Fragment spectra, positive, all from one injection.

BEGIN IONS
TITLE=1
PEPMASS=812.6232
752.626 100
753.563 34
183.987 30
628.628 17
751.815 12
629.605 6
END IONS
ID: Unassigned. tR 62.6 min.

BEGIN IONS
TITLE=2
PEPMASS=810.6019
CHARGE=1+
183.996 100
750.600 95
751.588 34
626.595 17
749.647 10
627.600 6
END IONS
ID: [M+H]+ of PC 38:4, C46H84NO8P. (p = 0.91). tR 59.4 min.
Peaks:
751.588: C44H82NO6P+•

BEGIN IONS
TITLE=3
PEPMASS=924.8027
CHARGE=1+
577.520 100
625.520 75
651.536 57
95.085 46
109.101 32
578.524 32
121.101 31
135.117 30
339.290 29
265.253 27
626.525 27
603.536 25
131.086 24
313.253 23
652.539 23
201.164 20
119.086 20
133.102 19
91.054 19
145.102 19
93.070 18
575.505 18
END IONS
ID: Level 3: TG 56:6 | C59H102O6 | [M+NH4]+. tR 70.5 min.
Peaks:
91.054: C7H7+
93.070: C7H9+
95.085: C7H11+
109.101: C8H13+
119.086: C9H11+
121.101: C9H13+
131.086: C10H11+
133.102: C10H13+
135.117: C10H15+
145.102: C11H13+
201.164: C15H21+
265.253: C18H33O+
313.253: C22H33O+
339.290: C21H39O3+
575.505: C37H67O4+
577.520: C37H69O4+
603.536: C39H71O4+
625.520: C41H69O4+
651.536: C43H71O4+

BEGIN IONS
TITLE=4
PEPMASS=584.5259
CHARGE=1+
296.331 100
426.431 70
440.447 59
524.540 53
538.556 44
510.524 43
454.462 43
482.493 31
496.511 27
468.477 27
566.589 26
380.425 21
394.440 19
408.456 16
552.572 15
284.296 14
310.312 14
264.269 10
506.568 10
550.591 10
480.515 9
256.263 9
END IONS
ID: The ion is C35H70NO5+. Likely class: Glycerolipids. (p = 0.99). tR 58.5 min.
Peaks:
256.263: C16H34NO+
264.269: C18H34N+
284.296: C18H38NO+
296.331: C20H42N+
310.312: C20H40NO+
380.425: C26H54N+
394.440: C27H56N+ (loss of C8H14O5)
408.456: C28H58N+ (loss of C7H12O5)
426.431: C27H56NO2+ (loss of C8H14O3)
440.447: C28H58NO2+ (loss of C7H12O3)
454.462: C29H60NO2+ (loss of C6H10O3)
468.477: C30H62NO2+ (loss of C5H8O3)
480.515: C32H66NO+ (loss of C3H4O4)
482.493: C31H64NO2+ (loss of C4H6O3)
496.511: C32H66NO2+ (loss of C3H4O3)
510.524: C33H68NO2+ (loss of C2H2O3)

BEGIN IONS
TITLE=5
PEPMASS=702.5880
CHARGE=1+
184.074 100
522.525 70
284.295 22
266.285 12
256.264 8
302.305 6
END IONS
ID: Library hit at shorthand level: HexCer 34:0;O2 | C40H79NO8 | [M+H]+. (hexosylceramide). tR 53.7 min.
Peaks:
184.074: C9H12O4+•
256.264: C16H34NO+
266.285: C18H36N+
284.295: C18H38NO+
302.305: C18H40NO2+
522.525: C34H68NO2+ (loss of C6H12O6)

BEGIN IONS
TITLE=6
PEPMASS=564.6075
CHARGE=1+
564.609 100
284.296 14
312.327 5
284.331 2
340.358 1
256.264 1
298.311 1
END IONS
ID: Ion C38H78NO+, likely [M+H]+ of C38H77NO; structure open. (p = 0.96). tR 67.0 min.
Peaks:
256.264: C16H34NO+
284.296: C18H38NO+
284.331: C19H42N+
298.311: C19H40NO+
312.327: C20H42NO+
340.358: C22H46NO+
564.609: C38H78NO+ precursor
Candidates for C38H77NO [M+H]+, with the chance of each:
N-octadecylicosanamide, CCCCCCCCCCCCCCCCCCCC(=O)NCCCCCCCCCCCCCCCCCC (28%)
CCCCCCCCCCCCCCCCCCCCNC(=O)CCCCCCCCCCCCCCCCC (in silico) (8%)
N-docosylhexadecanamide, CCCCCCCCCCCCCCCCCCCCCCNC(=O)CCCCCCCCCCCCCCC (7%)
other (57%)

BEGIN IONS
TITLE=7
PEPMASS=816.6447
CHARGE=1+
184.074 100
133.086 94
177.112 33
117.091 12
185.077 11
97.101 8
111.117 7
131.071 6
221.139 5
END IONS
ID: Level 3: PC 38:1 | C46H90NO8P | [M+H]+. Sum composition; the individual chains are not resolved. tR 30.8 min.
Peaks:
97.101: C7H13+
111.117: C8H15+
117.091: C6H13O2+
131.071: C6H11O3+
184.074: C5H15NO4P+

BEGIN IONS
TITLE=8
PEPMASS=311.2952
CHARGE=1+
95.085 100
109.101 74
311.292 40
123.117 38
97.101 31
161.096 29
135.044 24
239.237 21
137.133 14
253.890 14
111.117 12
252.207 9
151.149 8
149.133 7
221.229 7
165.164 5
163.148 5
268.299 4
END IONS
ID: The ion is C20H39O2+. (p = 0.91). tR 31.8 min.
Peaks:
95.085: C7H11+
97.101: C7H13+
109.101: C8H13+
111.117: C8H15+
123.117: C9H15+ (loss of C11H24O2)
137.133: C10H17+ (loss of C10H22O2)
149.133: C11H17+ (loss of C9H22O2)
151.149: C11H19+ (loss of C9H20O2)
163.148: C12H19+ (loss of C8H20O2)
165.164: C12H21+ (loss of C8H18O2)
239.237: C16H31O+ (loss of C4H8O)
311.292: C20H39O2+ precursor

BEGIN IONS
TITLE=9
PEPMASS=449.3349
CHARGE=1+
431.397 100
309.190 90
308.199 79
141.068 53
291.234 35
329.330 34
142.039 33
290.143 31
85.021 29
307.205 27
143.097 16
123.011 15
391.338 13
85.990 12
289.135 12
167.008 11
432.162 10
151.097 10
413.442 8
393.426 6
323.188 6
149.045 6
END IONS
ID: Unassigned. tR 43.7 min.

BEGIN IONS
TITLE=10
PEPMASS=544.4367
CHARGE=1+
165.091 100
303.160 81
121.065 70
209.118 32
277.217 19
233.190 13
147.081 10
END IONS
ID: The ion is C34H58NO4+. (p = 0.98). tR 45.6 min.
Peaks:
121.065: C8H9O+
147.081: C10H11O+
165.091: C10H13O2+
209.118: C12H17O3+
233.190: C16H25O+
277.217: C18H29O2+
303.160: C18H23O4+

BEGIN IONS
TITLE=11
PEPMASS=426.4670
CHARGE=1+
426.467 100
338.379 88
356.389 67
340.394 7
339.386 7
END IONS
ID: The ion is C28H60NO+. Likely class: Organonitrogen compounds. (p = 0.98). tR 68.3 min.
Peaks:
338.379: C23H48N+ (loss of C5H12O)
340.394: C23H50N+ (loss of C5H10O)
356.389: C23H50NO+ (loss of C5H10)
426.467: C28H60NO+ precursor

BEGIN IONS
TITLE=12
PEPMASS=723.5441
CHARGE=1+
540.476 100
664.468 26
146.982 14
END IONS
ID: [M+Na]+ of SM 34:2;O2, C39H77N2O6P. (p = 0.98). tR 47.5 min.
Peaks:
146.982: C2H5NaO4P+
664.468: C36H68NNaO6P+ (loss of C3H9N)

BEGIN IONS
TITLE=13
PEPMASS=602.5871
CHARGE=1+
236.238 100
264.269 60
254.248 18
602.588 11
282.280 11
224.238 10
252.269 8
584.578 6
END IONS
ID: ceramide; Cer 40:2;O2; C40H77NO3; [M+H-H2O]+. tR 61.8 min.
Peaks:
224.238: C15H30N+
236.238: C16H30N+
252.269: C17H34N+
254.248: C16H32NO+
264.269: C18H34N+
282.280: C18H36NO+
584.578: C40H74NO+ (loss of H2O)
602.588: C40H76NO2+ precursor

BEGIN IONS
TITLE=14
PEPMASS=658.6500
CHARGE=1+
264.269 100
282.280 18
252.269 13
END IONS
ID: ceramide; Cer 18:1;O2/26:1; C44H85NO3; [M+H-H2O]+. tR 65.6 min.
Peaks:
252.269: C17H34N+
264.269: C18H34N+
282.280: C18H36NO+

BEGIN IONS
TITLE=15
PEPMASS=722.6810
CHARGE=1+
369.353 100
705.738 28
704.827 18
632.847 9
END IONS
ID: Fragments are those of a cholesteryl ester. Mass fits CE 22:2, C49H84O2, as [M+NH4]+. tR 74.3 min.
Peaks:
369.353: C27H45+

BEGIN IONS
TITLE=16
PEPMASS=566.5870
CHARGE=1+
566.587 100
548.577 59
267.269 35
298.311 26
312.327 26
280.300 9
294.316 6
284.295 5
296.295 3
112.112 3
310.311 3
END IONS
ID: Ion C37H76NO2+, likely [M+H]+ of C37H75NO2; structure open. (p = 0.91). tR 62.8 min.
Peaks:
112.112: C7H14N+
267.269: C18H35O+
280.300: C19H38N+
284.295: C18H38NO+
294.316: C20H40N+
296.295: C19H38NO+
298.311: C19H40NO+
310.311: C20H40NO+
312.327: C20H42NO+
548.577: C37H74NO+ (loss of H2O)
566.587: C37H76NO2+ precursor

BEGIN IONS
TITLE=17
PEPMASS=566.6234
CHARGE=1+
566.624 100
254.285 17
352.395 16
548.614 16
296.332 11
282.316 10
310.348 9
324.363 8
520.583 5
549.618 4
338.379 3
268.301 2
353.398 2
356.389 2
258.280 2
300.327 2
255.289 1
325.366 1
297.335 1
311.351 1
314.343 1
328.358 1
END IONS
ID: Ion C38H80NO+, likely [M+H]+ of C38H79NO; structure open. (p = 0.95). tR 70.7 min.
Peaks:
254.285: C17H36N+
258.280: C16H36NO+
268.301: C18H38N+
282.316: C19H40N+
296.332: C20H42N+
300.327: C19H42NO+
310.348: C21H44N+
314.343: C20H44NO+
324.363: C22H46N+
328.358: C21H46NO+
338.379: C23H48N+
352.395: C24H50N+
356.389: C23H50NO+
520.583: C36H74N+ (loss of C2H6O)
548.614: C38H78N+ (loss of H2O)
566.624: C38H80NO+ precursor

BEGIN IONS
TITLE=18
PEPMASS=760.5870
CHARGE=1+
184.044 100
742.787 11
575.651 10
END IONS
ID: The ion is C42H83NO8P+. Likely class: Glycerophospholipids. (p = 0.98). tR 40.7 min.
Peaks:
575.651: C41H83+ (loss of CNO8P)

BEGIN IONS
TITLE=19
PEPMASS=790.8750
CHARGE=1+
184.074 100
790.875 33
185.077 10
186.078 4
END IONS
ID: No annotation. tR 74.0 min.

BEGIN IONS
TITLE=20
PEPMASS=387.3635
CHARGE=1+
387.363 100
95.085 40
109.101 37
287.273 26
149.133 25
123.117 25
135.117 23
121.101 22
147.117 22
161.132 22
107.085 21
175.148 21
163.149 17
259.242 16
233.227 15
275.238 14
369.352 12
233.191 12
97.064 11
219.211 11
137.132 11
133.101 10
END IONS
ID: Ion C27H47O+, likely [M+H]+ of C27H46O; structure open. Likely class: Steroids and steroid derivatives. (p = 0.86). tR 35.1 min.
Peaks:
95.085: C7H11+
97.064: C6H9O+
107.085: C8H11+
109.101: C8H13+
121.101: C9H13+
123.117: C9H15+
133.101: C10H13+
135.117: C10H15+
137.132: C10H17+
147.117: C11H15+
149.133: C11H17+
161.132: C12H17+
163.149: C12H19+
175.148: C13H19+
219.211: C16H27+ (loss of C11H20O)
233.191: C16H25O+ (loss of C11H22)
233.227: C17H29+ (loss of C10H18O)
259.242: C19H31+ (loss of C8H16O)
275.238: C19H31O+ (loss of C8H16)
287.273: C21H35+ (loss of C6H12O)
369.352: C27H45+ (loss of H2O)
387.363: C27H47O+ precursor
Candidates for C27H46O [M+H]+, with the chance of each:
CC(C)CCCC(C)C1CCC2C3CCC4CC(O)CCC4(C)C3=CCC12C (11%)
other (89%)

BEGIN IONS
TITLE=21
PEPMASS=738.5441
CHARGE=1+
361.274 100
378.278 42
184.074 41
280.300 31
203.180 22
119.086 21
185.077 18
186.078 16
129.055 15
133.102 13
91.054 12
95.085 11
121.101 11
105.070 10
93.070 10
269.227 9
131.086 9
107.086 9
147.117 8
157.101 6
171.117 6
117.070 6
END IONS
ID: The ion is C42H77NO7P+. Likely class: Glycerophospholipids. (p = 1.00). tR 57.2 min.
Peaks:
91.054: C7H7+
93.070: C7H9+
95.085: C7H11+
105.070: C8H9+
107.086: C8H11+
117.070: C9H9+
119.086: C9H11+
121.101: C9H13+
129.055: C6H9O3+
131.086: C10H11+
133.102: C10H13+
147.117: C11H15+
157.101: C12H13+
171.117: C13H15+
184.074: C5H15NO4P+
203.180: C15H23+
269.227: C20H29+
280.300: C19H38N+
361.274: C23H37O3+
378.278: C19H41NO4P+

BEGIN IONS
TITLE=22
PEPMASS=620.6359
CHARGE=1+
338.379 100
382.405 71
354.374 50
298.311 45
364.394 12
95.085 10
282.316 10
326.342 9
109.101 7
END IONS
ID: The ion is C41H82NO2+. (p = 0.97). tR 71.0 min.
Peaks:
95.085: C7H11+
109.101: C8H13+
282.316: C19H40N+
298.311: C19H40NO+
326.342: C21H44NO+
338.379: C23H48N+
354.374: C23H48NO+
364.394: C25H50N+
382.405: C25H52NO+

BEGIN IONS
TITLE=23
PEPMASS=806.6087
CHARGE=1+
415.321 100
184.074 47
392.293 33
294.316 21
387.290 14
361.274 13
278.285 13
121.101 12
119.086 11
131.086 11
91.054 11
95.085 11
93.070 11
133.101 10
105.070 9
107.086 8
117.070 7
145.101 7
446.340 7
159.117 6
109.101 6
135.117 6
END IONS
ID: The ion is C47H85NO7P+. Likely class: Glycerophospholipids. (p = 0.99). tR 62.0 min.
Peaks:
91.054: C7H7+
93.070: C7H9+
95.085: C7H11+
105.070: C8H9+
107.086: C8H11+
109.101: C8H13+
117.070: C9H9+
119.086: C9H11+
121.101: C9H13+
131.086: C10H11+
133.101: C10H13+
135.117: C10H15+
145.101: C11H13+
159.117: C12H15+
184.074: C5H15NO4P+
278.285: C19H36N+
294.316: C20H40N+
361.274: C23H37O3+
387.290: C25H39O3+
392.293: C20H43NO4P+
415.321: C27H43O3+
446.340: C24H49NO4P+

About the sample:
Species: Homo sapiens
MS platform: LTQ Orbitrap Velos
Method: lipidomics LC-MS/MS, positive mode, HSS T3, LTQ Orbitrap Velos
Time: 24 h
Material: primary lung fibroblasts
Treatment: icMERS-CoV infection
Data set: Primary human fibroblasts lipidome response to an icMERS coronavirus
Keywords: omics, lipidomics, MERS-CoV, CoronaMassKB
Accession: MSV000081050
